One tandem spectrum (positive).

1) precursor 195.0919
(89.0596,35) | (92.0494,294) C6H6N+ loss of C7H5N | (135.0441,25)
(136.0469,54) | (138.0661,39) | (143.0596,42) C9H7N2+ loss of C4H4
(195.0913,999) C13H11N2+ precursor
Call: The ion is C13H11N2+. Confidence 0.93. RT 4.0 min.

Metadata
Source given for the study: environmental samples
Acquired on: Q Exactive
Setting: coral reef, Moorea
Extract: solid-phase extraction (PPL)
Material: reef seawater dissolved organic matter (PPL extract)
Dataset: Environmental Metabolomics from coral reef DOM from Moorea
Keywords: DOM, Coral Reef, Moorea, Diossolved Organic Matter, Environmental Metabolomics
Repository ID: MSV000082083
